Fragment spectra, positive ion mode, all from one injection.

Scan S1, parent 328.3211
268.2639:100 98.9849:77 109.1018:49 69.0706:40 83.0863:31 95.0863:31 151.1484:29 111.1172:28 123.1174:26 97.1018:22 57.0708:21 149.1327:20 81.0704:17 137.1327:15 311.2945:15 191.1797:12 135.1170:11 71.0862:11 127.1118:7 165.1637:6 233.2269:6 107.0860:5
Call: Assigned ions: 268.2639 C17H34NO+, 109.1018 C8H13+, 83.0863 C6H11+, 69.0706 C5H9+. Ion formula C20H42NO2+; adduct and structure open. Confidence 0.99. Elutes at 37.7 min.

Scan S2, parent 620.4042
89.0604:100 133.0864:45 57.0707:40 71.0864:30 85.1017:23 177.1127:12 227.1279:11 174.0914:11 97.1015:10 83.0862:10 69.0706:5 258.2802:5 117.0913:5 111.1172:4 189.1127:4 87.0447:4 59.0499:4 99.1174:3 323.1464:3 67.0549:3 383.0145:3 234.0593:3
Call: Ion formula C28H62NO11S+; adduct and structure open. Another ion of the same compound would help confirm this. Confidence 0.93. Elutes at 37.7 min.

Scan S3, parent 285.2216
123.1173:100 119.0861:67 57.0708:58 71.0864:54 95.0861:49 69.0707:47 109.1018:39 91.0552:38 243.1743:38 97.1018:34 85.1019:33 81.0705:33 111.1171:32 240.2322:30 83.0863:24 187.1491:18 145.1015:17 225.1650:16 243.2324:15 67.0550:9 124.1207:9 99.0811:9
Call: Fragments: 123.1173 C9H15+, 119.0861 C9H11+, 95.0861 C7H11+, 71.0864 C5H11+, 69.0707 C5H9+, 57.0708 C4H9+. Ion formula C20H29O+; adduct and structure open. Confidence 0.99. Elutes at 38.1 min.

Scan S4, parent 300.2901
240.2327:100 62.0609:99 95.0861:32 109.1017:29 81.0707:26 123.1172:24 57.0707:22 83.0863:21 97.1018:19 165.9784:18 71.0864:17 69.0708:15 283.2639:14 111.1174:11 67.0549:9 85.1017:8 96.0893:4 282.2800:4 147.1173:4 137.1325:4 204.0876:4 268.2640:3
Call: Peaks explained: 240.2327 C15H30NO+, 95.0861 C7H11+, 62.0609 C2H8NO+. [M+H]+ of NAE 16:0, C18H37NO2 (rule-based lipid annotation). The spectrum gives chain length, not branching or attachment site. Elutes at 38.3 min.

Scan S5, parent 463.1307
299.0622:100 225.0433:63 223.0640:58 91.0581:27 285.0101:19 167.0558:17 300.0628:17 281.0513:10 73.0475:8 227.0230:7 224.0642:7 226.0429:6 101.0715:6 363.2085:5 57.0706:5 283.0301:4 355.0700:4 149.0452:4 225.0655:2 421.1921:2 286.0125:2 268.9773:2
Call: Fragments: 355.0700 C19H10F3N2O2+, 91.0581 C4H11S+. C23H25F3N2O5S, [M+H-2H2O]+, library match (level 2). SMILES c1(N2CC(C)N(S(=O)(=O)c3cccc4c3CC(C(=O)O)C4)C(C)C2)ccc(OC(F)(F)F)cc1 Stereochemistry is not determined. Elutes at 37.4 min.

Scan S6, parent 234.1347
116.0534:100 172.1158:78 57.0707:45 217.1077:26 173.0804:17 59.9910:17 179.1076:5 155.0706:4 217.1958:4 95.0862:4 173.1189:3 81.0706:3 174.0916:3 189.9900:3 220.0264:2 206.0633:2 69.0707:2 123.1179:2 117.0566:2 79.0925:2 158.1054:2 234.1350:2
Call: Fragments: 172.1158 C9H18NS+, 116.0534 C5H10NS+, 59.9910 CH2NS+, 57.0707 C4H9+. Likely formula C11H23NS2 ([M+H]+, ion C11H24NS2+). Confidence 0.96. Elutes at 37.7 min.
Chance of each structure for C11H23NS2 [M+H]+: ethyl N,N-dibutylcarbamodithioate, CCCCN(CCCC)C(=S)SCC: 0.43 | ethyl N,N-bis(2-methylpropyl)carbamodithioate, CCSC(=S)N(CC(C)C)CC(C)C: 0.13 | not listed: 0.44

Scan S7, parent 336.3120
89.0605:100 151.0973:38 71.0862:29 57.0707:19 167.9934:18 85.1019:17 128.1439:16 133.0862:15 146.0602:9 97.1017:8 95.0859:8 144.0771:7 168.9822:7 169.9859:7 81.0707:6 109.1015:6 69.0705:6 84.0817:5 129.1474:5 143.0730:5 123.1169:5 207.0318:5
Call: Assigned ions: 151.0973 C6H15O4+, 85.1019 C6H13+, 71.0862 C5H11+, 57.0707 C4H9+. [M+NH4]+ of C18H38O4: Triethylene Glycol Monododecyl Ether, CCCCCCCCCCCCOCCOCCOCCO, or an isomer much like it. Confidence 0.92. Elutes at 37.2 min.
Chance of each structure for C18H38O4 [M+NH4]+: Triethylene Glycol Monododecyl Ether, CCCCCCCCCCCCOCCOCCOCCO: 0.37 | 2-[2-[2-(10-methylundecoxy)ethoxy]ethoxy]ethanol, CC(C)CCCCCCCCCOCCOCCOCCO: 0.03 | not listed: 0.60

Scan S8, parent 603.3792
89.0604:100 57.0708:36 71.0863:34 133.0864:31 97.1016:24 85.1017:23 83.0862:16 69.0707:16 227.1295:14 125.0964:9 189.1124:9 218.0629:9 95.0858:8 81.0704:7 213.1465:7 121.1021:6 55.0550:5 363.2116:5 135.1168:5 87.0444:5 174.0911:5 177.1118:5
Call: Fragment formulas: 133.0864 C6H13O3+, 97.1016 C7H13+, 89.0604 C4H9O2+, 85.1017 C6H13+, 71.0863 C5H11+, 57.0708 C4H9+. Likely formula C28H58O11S ([M+H]+, ion C28H59O11S+). Confidence 0.90. Elutes at 37.7 min.
Chance of each structure for C28H58O11S [M+H]+: CCCCCCCCCCCCCCOCCOCCOCCOCCOCCOCCOCCOS(=O)(=O)O: 0.53 | not listed: 0.47

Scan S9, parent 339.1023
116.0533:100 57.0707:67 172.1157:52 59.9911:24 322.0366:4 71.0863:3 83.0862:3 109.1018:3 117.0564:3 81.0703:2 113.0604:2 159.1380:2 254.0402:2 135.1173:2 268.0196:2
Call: Assigned ions: 172.1157 C9H18NS+, 116.0533 C5H10NS+, 57.0707 C4H9+. Likely formula C16H22N2S3 ([M+H]+, ion C16H23N2S3+). Confidence 0.99. Elutes at 38.4 min.
Chance of each structure for C16H22N2S3 [M+H]+: CC(C)CN(CC(C)C)C(=S)Sc1nc2ccccc2s1: 0.30 | CCCCN(CCCC)C(=S)Sc1nc2ccccc2s1 (in silico): 0.10 | not listed: 0.60

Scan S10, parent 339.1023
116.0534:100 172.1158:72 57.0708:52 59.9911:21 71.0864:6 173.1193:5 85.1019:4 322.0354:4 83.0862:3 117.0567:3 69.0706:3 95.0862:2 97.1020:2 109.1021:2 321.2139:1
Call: Assigned ions: 172.1158 C9H18NS+, 116.0534 C5H10NS+, 71.0864 C5H11+, 59.9911 CH2NS+, 57.0708 C4H9+. Likely formula C16H22N2S3 ([M+H]+, ion C16H23N2S3+). Confidence 0.99. Elutes at 37.9 min.
Chance of each structure for C16H22N2S3 [M+H]+: CC(C)CN(CC(C)C)C(=S)Sc1nc2ccccc2s1: 0.30 | CCCCN(CCCC)C(=S)Sc1nc2ccccc2s1 (in silico): 0.10 | not listed: 0.60

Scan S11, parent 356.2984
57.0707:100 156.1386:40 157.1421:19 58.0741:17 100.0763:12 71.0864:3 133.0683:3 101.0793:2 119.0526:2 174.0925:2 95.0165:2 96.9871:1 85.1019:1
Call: Assigned ions: 156.1386 C9H18NO+, 100.0763 C5H10NO+, 57.0707 C4H9+. Formula only (level 4): C21H41NOS, [M+H]+. Elutes at 37.3 min.

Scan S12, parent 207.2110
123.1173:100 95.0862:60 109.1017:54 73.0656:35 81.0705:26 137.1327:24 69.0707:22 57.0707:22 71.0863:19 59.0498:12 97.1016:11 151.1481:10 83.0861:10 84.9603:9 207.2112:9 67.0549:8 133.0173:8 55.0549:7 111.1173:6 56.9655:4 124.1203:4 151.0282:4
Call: Fragments: 123.1173 C9H15+, 109.1017 C8H13+, 95.0862 C7H11+, 81.0705 C6H9+. Ion formula C15H27+; adduct and structure open. Confidence 1.00. Elutes at 38.0 min.

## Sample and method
Source given for the study: environmental samples
Run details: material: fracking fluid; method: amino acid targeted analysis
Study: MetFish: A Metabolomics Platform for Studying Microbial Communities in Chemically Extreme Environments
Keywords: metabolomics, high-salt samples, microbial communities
